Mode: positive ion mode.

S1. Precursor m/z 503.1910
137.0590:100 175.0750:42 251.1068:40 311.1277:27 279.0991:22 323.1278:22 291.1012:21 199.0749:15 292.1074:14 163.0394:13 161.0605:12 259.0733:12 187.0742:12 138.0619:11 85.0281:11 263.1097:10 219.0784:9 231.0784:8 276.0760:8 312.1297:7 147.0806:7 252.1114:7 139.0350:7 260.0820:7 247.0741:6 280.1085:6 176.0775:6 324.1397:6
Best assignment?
The ion is C26H31O10+. Estimated probability 1.00. Retention time: 243 s.
Peak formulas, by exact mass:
  m/z 85.0281 C4H5O2+
  m/z 137.0590 C8H9O2+
  m/z 147.0806 C10H11O+
  m/z 163.0394 C9H7O3+
  m/z 175.0750 C11H11O2+
  m/z 187.0742 C12H11O2+
  m/z 199.0749 C13H11O2+
  m/z 219.0784 C16H11O+
  m/z 231.0784 C17H11O+
  m/z 247.0741 C17H11O2+
  m/z 251.1068 C17H15O2+
  m/z 259.0733 C18H11O2+
  m/z 263.1097 C11H19O7+
  m/z 279.0991 C18H15O3+
  m/z 291.1012 C19H15O3+
  m/z 292.1074 C19H16O3+•
  m/z 311.1277 C19H19O4+
  m/z 323.1278 C20H19O4+

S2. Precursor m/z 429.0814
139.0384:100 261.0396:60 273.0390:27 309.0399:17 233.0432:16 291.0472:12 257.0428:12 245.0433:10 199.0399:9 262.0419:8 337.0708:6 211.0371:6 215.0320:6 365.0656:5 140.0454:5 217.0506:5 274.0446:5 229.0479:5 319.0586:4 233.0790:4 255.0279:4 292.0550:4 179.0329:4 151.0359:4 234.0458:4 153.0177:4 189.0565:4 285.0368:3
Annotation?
Ion C21H17O10+, likely [M+H]+ of C21H16O10; structure open. Estimated probability 0.95. Retention time: 252 s.
Peak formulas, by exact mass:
  m/z 211.0371 C13H7O3+
  m/z 215.0320 C12H7O4+
  m/z 229.0479 C13H9O4+
  m/z 233.0432 C12H9O5+
  m/z 233.0790 C13H13O4+
  m/z 245.0433 C13H9O5+
  m/z 257.0428 C14H9O5+
  m/z 261.0396 C13H9O6+
  m/z 273.0390 C14H9O6+
  m/z 291.0472 C14H11O7+
  m/z 309.0399 C17H9O6+
  m/z 319.0586 C19H11O5+
  m/z 337.0708 C19H13O6+ loss of C2H4O4
  m/z 365.0656 C20H13O7+ loss of CH2O2 + H2O
Chance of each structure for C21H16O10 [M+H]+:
  Theaflavic acid, O=C(O)c1cc(O)c(=O)c2c(O)c(O)cc(C3Oc4cc(O)cc(O)c4CC3O)c2c1 (38%)
  O=C(O)c1cc(O)c(=O)c2c(O)c(O)c(O)c(C3COc4cc(O)cc(O)c4C3)c2c1 (7%)
  O=COc1cc(=O)c(O)c2c(O)c(O)cc(C3Oc4cc(O)cc(O)c4CC3O)c2c1 (4%)
  O=C1C=C(C2Oc3cc(O)cc(O)c3CC2O)C2c3cc(O)c(O)c(O)c3C(=O)C12O (3%)
  not listed (48%)

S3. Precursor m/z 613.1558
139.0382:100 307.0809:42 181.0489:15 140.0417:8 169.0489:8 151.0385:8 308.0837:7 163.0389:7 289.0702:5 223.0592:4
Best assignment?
The ion is C30H29O14+. Class: Flavonoids. Estimated probability 1.00. Retention time: 84 s.
Peak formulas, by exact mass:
  m/z 151.0385 C8H7O3+
  m/z 163.0389 C9H7O3+
  m/z 169.0489 C8H9O4+
  m/z 181.0489 C9H9O4+
  m/z 289.0702 C15H13O6+
  m/z 307.0809 C15H15O7+
Chance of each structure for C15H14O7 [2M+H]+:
  Epigallocatechin, Oc1cc(O)c2c(c1)OC(c1cc(O)c(O)c(O)c1)C(O)C2 (30%)
  not listed (70%)

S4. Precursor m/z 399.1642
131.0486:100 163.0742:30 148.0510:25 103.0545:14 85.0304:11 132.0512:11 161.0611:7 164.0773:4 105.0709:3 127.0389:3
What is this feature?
Ion C19H27O9+, likely [M+H]+ of C19H26O9; structure open. Estimated probability 0.93. Retention time: 175 s.
Peak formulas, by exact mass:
  m/z 103.0545 C8H7+
  m/z 131.0486 C9H7O+
  m/z 148.0510 C9H8O2+•
  m/z 163.0742 C10H11O2+

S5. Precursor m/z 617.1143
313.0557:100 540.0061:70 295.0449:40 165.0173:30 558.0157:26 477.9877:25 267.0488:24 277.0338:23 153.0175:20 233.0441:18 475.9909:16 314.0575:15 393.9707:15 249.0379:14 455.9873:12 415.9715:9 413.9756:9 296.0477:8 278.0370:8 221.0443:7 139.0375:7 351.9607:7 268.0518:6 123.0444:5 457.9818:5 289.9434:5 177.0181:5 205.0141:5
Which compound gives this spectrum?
Ion C28H25O16+, likely [M+H]+ of C28H24O16; structure open. Class: Flavonoids. Estimated probability 0.97. Retention time: 179 s.
Peak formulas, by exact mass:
  m/z 123.0444 C7H7O2+
  m/z 153.0175 C7H5O4+
  m/z 165.0173 C8H5O4+
  m/z 177.0181 C9H5O4+
  m/z 221.0443 C11H9O5+
  m/z 233.0441 C12H9O5+
  m/z 249.0379 C12H9O6+
  m/z 267.0488 C12H11O7+
  m/z 277.0338 C13H9O7+
  m/z 295.0449 C13H11O8+
  m/z 313.0557 C13H13O9+

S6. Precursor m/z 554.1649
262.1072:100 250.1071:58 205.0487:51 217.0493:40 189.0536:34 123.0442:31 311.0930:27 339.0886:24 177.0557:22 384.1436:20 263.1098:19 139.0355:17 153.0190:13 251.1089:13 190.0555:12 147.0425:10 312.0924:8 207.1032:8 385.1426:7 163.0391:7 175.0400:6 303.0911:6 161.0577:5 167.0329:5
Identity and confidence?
C28H27NO11, [M+H]+: Purines I-IV gallate or an isomer (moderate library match). CCN1C(=O)CCC1c1c(O)cc(O)c2c1OC(c1ccc(O)c(O)c1)C(OC(=O)c1cc(O)c(O)c(O)c1)C2. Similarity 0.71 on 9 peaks. Retention time: 244 s.
Peak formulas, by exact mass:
  m/z 123.0442 C7H7O2+
  m/z 177.0557 C13H7N+•
  m/z 189.0536 C11H9O3+
  m/z 205.0487 C11H9O4+
  m/z 250.1071 C13H16NO4+
  m/z 262.1072 C14H16NO4+
  m/z 384.1436 C21H22NO6+

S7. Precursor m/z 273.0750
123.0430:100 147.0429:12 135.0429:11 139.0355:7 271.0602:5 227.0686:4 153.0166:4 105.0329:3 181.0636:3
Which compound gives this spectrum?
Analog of 7,8,2'-Trihydroxyflavone (O=c1cc(-c2ccccc2O)oc2c(O)c(O)ccc12); mass difference +2.0157, +H2. Formula C15H12O5, [M+H]+. Probably two more hydrogens (a reduced form); the site is not known. The formula is firmer than the structure. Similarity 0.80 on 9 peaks. Retention time: 222 s.
Peak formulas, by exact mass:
  m/z 105.0329 C7H5O+
  m/z 123.0430 C7H7O2+
  m/z 135.0429 C8H7O2+
  m/z 153.0166 C7H5O4+
  m/z 181.0636 C13H9O+ loss of C2H4O4
  m/z 227.0686 C14H11O3+ loss of CH2O2

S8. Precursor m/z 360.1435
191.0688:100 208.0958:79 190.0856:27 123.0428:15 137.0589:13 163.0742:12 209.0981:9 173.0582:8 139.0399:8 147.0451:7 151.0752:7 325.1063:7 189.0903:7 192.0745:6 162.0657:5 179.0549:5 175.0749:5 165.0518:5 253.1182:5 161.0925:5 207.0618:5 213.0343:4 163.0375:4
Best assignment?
Ion C19H22NO6+, likely [M+H]+ of C19H21NO6; structure open. Class: Flavonoids. Estimated probability 0.94. Retention time: 201 s.
Peak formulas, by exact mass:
  m/z 123.0428 C7H7O2+
  m/z 137.0589 C8H9O2+
  m/z 151.0752 C9H11O2+
  m/z 163.0375 C9H7O3+
  m/z 163.0742 C10H11O2+
  m/z 173.0582 C11H9O2+
  m/z 175.0749 C11H11O2+
  m/z 179.0549 C6H11O6+
  m/z 189.0903 C12H13O2+
  m/z 190.0856 C11H12NO2+
  m/z 191.0688 C11H11O3+
  m/z 208.0958 C11H14NO3+
  m/z 325.1063 C19H17O5+ loss of H2O + NH3
Chance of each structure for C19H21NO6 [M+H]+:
  Oc1ccc(C2Oc3cc(O)c(C4CCCN4)c(O)c3CC2O)cc1O (in silico) (12%)
  Oc1ccc(C2Oc3c(c(O)cc(O)c3C3CCCN3)CC2O)cc1O (in silico) (3%)
  not listed (85%)

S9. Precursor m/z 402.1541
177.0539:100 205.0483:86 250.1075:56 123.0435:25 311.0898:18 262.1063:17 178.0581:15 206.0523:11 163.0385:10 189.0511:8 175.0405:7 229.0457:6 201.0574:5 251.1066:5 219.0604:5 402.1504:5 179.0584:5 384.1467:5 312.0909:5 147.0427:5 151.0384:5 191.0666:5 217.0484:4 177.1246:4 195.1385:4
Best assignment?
C21H23NO7, [M+H]+: Puerins I-IV or an isomer (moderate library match). Oc1cc(C2Oc3c(c(O)cc(O)c3C3CCC(=O)N3CC)CC2O)ccc1O. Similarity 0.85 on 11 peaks. Retention time: 226 s.
Peak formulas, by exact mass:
  m/z 123.0435 C7H7O2+
  m/z 163.0385 C9H7O3+
  m/z 177.0539 C10H9O3+
  m/z 205.0483 C11H9O4+
  m/z 250.1075 C13H16NO4+
  m/z 262.1063 C14H16NO4+
  m/z 311.0898 C18H15O5+ loss of C3H9NO2
  m/z 402.1504 C21H24NO7+ precursor

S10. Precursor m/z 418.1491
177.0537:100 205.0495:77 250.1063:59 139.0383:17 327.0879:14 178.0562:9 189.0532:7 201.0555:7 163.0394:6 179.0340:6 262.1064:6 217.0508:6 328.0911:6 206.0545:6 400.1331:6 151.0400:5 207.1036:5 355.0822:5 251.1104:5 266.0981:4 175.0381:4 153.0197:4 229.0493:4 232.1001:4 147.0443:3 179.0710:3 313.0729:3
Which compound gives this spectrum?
Formula C21H23NO8, ion [M+H]+. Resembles N-ethyl-2-pyrrolidinone substituted flavan-3-ols (three hydroxy groups on B-ring) (CCN1C(=O)CCC1c1c(O)cc(O)c2c1OC(c1cc(O)c(O)c(O)c1)C(O)C2) but not peak for peak; possibly an isomer. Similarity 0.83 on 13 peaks. Retention time: 207 s.
Peak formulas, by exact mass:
  m/z 163.0394 C9H7O3+
  m/z 175.0381 C10H7O3+
  m/z 177.0537 C10H9O3+
  m/z 189.0532 C11H9O3+
  m/z 205.0495 C11H9O4+
  m/z 250.1063 C13H16NO4+

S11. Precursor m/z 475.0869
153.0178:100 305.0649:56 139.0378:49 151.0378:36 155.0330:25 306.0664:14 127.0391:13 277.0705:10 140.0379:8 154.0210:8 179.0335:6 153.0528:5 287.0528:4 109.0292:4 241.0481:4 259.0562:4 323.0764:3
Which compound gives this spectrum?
Ion C22H19O12+, likely [M+H]+ of C22H18O12; structure open. Estimated probability 0.98. Retention time: 181 s.
Peak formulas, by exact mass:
  m/z 127.0391 C6H7O3+
  m/z 151.0378 C8H7O3+
  m/z 153.0178 C7H5O4+
  m/z 153.0528 C8H9O3+
  m/z 155.0330 C7H7O4+
  m/z 179.0335 C9H7O4+
  m/z 277.0705 C14H13O6+
  m/z 287.0528 C15H11O6+
  m/z 305.0649 C15H13O7+
Chance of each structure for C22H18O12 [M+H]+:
  O=C(OC1C(O)c2c(O)cc(O)cc2OC1c1cc(O)c(O)c(O)c1)c1cc(O)c(O)c(O)c1 (in silico) (11%)
  O=C(OC1c2c(O)cc(O)cc2OC(c2cc(O)c(O)c(O)c2)C1O)c1cc(O)c(O)c(O)c1 (in silico) (7%)
  O=C(OC1(O)Cc2c(O)cc(O)cc2OC1c1cc(O)c(O)c(O)c1)c1cc(O)c(O)c(O)c1 (3%)
  not listed (79%)

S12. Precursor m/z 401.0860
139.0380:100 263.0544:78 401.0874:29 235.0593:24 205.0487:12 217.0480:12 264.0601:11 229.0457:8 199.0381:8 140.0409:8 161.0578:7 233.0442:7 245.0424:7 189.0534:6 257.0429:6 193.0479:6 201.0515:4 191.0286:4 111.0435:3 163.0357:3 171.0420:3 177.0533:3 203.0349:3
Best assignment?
Ion C20H17O9+, likely [M+H]+ of C20H16O9; structure open. Class: Flavonoids. Estimated probability 0.92. Retention time: 248 s.
Peak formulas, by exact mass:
  m/z 189.0534 C11H9O3+
  m/z 193.0479 C10H9O4+
  m/z 199.0381 C12H7O3+
  m/z 205.0487 C11H9O4+
  m/z 217.0480 C12H9O4+
  m/z 233.0442 C12H9O5+
  m/z 235.0593 C12H11O5+
  m/z 245.0424 C13H9O5+
  m/z 257.0429 C14H9O5+
  m/z 263.0544 C13H11O6+
  m/z 401.0874 C20H17O9+ precursor
Chance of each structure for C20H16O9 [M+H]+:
  Theaflagallin, O=c1cc(C2Oc3cc(O)cc(O)c3CC2O)cc2cc(O)c(O)c(O)c2c1O (38%)
  O=c1ccc2c(C3Oc4cc(O)cc(O)c4CC3O)cc(O)c(O)c2c(O)c1O (32%)
  not listed (30%)

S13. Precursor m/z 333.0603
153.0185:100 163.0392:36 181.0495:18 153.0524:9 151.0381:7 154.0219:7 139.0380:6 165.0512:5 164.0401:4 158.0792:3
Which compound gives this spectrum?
The ion is C16H13O8+. Estimated probability 1.00. Retention time: 94 s.
Peak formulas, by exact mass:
  m/z 151.0381 C8H7O3+
  m/z 153.0185 C7H5O4+
  m/z 163.0392 C9H7O3+
  m/z 181.0495 C9H9O4+

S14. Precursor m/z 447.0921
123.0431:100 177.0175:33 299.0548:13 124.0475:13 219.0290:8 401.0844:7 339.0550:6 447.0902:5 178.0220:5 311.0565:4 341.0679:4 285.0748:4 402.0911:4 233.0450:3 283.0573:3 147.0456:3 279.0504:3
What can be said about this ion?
The ion is C21H19O11+. Estimated probability 0.99. Retention time: 34 s.
Peak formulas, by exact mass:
  m/z 123.0431 C7H7O2+
  m/z 177.0175 C9H5O4+
  m/z 219.0290 C11H7O5+
  m/z 299.0548 C16H11O6+
  m/z 401.0844 C20H17O9+ loss of CH2O2
  m/z 447.0902 C21H19O11+ precursor

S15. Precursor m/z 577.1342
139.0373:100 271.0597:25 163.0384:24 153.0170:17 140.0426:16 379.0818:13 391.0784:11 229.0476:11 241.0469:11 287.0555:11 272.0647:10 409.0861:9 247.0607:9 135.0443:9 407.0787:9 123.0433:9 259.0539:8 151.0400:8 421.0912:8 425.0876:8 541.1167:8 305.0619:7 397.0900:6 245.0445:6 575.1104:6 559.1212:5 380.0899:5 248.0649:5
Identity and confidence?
Ion C30H25O12+, likely [M+H]+ of C30H24O12; structure open. Estimated probability 0.92. Retention time: 233 s.
Peak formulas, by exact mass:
  m/z 123.0433 C7H7O2+
  m/z 135.0443 C8H7O2+
  m/z 153.0170 C7H5O4+
  m/z 163.0384 C9H7O3+
  m/z 229.0476 C13H9O4+
  m/z 241.0469 C14H9O4+
  m/z 245.0445 C13H9O5+
  m/z 247.0607 C13H11O5+
  m/z 271.0597 C15H11O5+
  m/z 287.0555 C15H11O6+
  m/z 379.0818 C21H15O7+
  m/z 391.0784 C22H15O7+
  m/z 397.0900 C21H17O8+
  m/z 421.0912 C23H17O8+
  m/z 425.0876 C22H17O9+
  m/z 559.1212 C30H23O11+ loss of H2O
Chance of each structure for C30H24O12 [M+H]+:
  O=C1C=C2c3c(cc(O)c4c3OC(c3ccc(O)c(O)c3)C(O)C4)OC23CC1(O)OC1Cc2c(O)cc(O)cc2OC13 (8%)
  Oc1ccc2c(c1)OC(c1cc(O)c(O)c(O)c1)C1OC3c4ccc(O)cc4OC(c4cc(O)c(O)c(O)c4)C3OC21 (in silico) (7%)
  Geranin c, Oc1ccc(C23Oc4cc(O)cc(O)c4C(c4c(cc(O)c5c4OC(c4cc(O)c(O)c(O)c4)C(O)C5)O2)C3O)cc1 (4%)
  not listed (81%)

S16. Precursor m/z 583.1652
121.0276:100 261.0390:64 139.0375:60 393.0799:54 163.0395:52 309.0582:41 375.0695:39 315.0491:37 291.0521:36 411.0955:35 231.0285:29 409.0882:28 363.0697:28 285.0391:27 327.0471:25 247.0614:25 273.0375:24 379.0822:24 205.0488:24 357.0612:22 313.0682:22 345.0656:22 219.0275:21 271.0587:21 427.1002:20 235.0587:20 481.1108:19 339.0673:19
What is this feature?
Ion C26H31O15+, likely [M+H]+ of C26H30O15; structure open. Estimated probability 0.95. Retention time: 189 s.
Peak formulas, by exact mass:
  m/z 121.0276 C7H5O2+
  m/z 163.0395 C9H7O3+
  m/z 205.0488 C11H9O4+
  m/z 219.0275 C11H7O5+
  m/z 231.0285 C12H7O5+
  m/z 235.0587 C12H11O5+
  m/z 261.0390 C13H9O6+
  m/z 271.0587 C15H11O5+
  m/z 273.0375 C14H9O6+
  m/z 285.0391 C15H9O6+
  m/z 309.0582 C14H13O8+
  m/z 313.0682 C17H13O6+
  m/z 315.0491 C16H11O7+
  m/z 327.0471 C17H11O7+
  m/z 339.0673 C15H15O9+
  m/z 345.0656 C10H17O13+
  m/z 357.0612 C18H13O8+
  m/z 363.0697 C17H15O9+
  m/z 375.0695 C18H15O9+
  m/z 393.0799 C18H17O10+
  m/z 481.1108 C25H21O10+
Chance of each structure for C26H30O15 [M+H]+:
  O=C(CC(=O)c1c(O)c(C2OCC(O)C(O)C2O)c(O)c(C2OC(CO)C(O)C(O)C2O)c1O)c1ccc(O)cc1 (12%)
  not listed (88%)

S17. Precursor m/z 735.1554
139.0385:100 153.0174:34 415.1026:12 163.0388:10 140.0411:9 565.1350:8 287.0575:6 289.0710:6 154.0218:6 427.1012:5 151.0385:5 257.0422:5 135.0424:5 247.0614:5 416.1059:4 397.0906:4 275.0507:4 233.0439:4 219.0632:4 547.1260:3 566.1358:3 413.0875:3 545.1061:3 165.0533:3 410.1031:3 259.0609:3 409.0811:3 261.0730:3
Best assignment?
Ion C36H31O17+, likely [M+H]+ of C36H30O17; structure open. Estimated probability 0.94. Retention time: 202 s.
Peak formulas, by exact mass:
  m/z 135.0424 C8H7O2+
  m/z 151.0385 C8H7O3+
  m/z 153.0174 C7H5O4+
  m/z 163.0388 C9H7O3+
  m/z 257.0422 C14H9O5+
  m/z 289.0710 C15H13O6+
  m/z 415.1026 C21H19O9+
  m/z 427.1012 C22H19O9+
  m/z 565.1350 C29H25O12+

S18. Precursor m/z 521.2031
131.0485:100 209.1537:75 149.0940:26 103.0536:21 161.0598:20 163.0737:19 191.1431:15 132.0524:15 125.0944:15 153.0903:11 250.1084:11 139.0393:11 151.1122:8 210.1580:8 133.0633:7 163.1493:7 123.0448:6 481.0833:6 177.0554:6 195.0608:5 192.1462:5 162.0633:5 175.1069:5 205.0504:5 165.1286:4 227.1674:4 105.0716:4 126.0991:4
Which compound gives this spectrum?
The ion is C26H33O11+. Estimated probability 0.94. Retention time: 198 s.
Peak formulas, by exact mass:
  m/z 103.0536 C8H7+
  m/z 125.0944 C8H13O+
  m/z 131.0485 C9H7O+
  m/z 133.0633 C9H9O+
  m/z 151.1122 C10H15O+
  m/z 153.0903 C9H13O2+
  m/z 161.0598 C10H9O2+
  m/z 163.0737 C10H11O2+
  m/z 191.1431 C13H19O+
  m/z 209.1537 C13H21O2+

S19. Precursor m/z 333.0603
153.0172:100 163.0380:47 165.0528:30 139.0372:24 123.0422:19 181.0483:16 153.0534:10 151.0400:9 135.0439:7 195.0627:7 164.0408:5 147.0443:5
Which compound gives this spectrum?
The ion is C16H13O8+. Estimated probability 1.00. Retention time: 204 s.
Peak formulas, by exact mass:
  m/z 135.0439 C8H7O2+
  m/z 147.0443 C9H7O2+
  m/z 153.0172 C7H5O4+
  m/z 153.0534 C8H9O3+
  m/z 163.0380 C9H7O3+
  m/z 165.0528 C9H9O3+
  m/z 181.0483 C9H9O4+

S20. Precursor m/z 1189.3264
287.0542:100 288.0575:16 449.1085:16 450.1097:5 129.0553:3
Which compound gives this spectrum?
The ion is C54H61O30+. Class: Flavonoids. Estimated probability 0.99. Retention time: 237 s.
Peak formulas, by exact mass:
  m/z 287.0542 C15H11O6+
Chance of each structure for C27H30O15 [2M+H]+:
  kaempferol-3-O-rutinoside, CC1OC(OCC2OC(Oc3c(-c4ccc(O)cc4)oc4cc(O)cc(O)c4c3=O)C(O)C(O)C2O)C(O)C(O)C1O (18%)
  Kaempferol-7-O-neohesperidoside, CC1OC(OC2C(Oc3c(-c4ccc(O)cc4)oc4cc(O)cc(O)c4c3=O)OC(CO)C(O)C2O)C(O)C(O)C1O (5%)
  kaempferol 3-O-rhamnoside-7-O-glucoside, CC1OC(Oc2c(-c3ccc(O)cc3)oc3cc(OC4OC(CO)C(O)C(O)C4O)cc(O)c3c2=O)C(O)C(O)C1O (4%)
  Kaempferol 7-O-rutinoside, CC1OC(OCC2OC(Oc3cc(O)c4c(=O)c(O)c(-c5ccc(O)cc5)oc4c3)C(O)C(O)C2O)C(O)C(O)C1O (4%)
  Kaempferol-3-O-glucoside-3''-rhamnoside, CC1OC(OC2C(O)C(CO)OC(Oc3c(-c4ccc(O)cc4)oc4cc(O)cc(O)c4c3=O)C2O)C(O)C(O)C1O (3%)
  not listed (66%)

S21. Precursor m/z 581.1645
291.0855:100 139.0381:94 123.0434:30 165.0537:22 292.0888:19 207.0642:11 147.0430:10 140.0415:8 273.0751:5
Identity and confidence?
The ion is C30H29O12+. Class: Flavonoids. Estimated probability 1.00. Retention time: 183 s.
Peak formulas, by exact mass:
  m/z 123.0434 C7H7O2+
  m/z 147.0430 C9H7O2+
  m/z 165.0537 C9H9O3+
  m/z 207.0642 C11H11O4+
  m/z 273.0751 C15H13O5+
  m/z 291.0855 C15H15O6+

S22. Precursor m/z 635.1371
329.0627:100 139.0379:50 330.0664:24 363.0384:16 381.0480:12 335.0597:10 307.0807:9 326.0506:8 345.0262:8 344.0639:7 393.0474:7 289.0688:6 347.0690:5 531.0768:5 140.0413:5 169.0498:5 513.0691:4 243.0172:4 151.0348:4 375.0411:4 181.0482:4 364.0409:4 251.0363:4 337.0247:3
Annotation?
The ion is C30H28NaO14+. Class: Flavonoids. Estimated probability 1.00. Retention time: 85 s.
Peak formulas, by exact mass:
  m/z 151.0348 C6H8NaO3+
  m/z 169.0498 C8H9O4+
  m/z 181.0482 C9H9O4+
  m/z 307.0807 C15H15O7+
  m/z 335.0597 C12H15O11+
  m/z 531.0768 C24H19O14+

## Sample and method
Source given for the study: food metagenome
Acquired on: maXis
Study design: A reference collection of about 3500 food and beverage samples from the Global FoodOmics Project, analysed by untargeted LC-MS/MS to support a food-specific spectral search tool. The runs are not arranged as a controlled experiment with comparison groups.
This injection: method: C18 RP-UHPLC, Bruker maXis Impact Q-TOF, positive mode LC-MS/MS; extract: ethanol; material: food and beverage
Data set: Global Foodomics dataset 3500
Keywords: food
MassIVE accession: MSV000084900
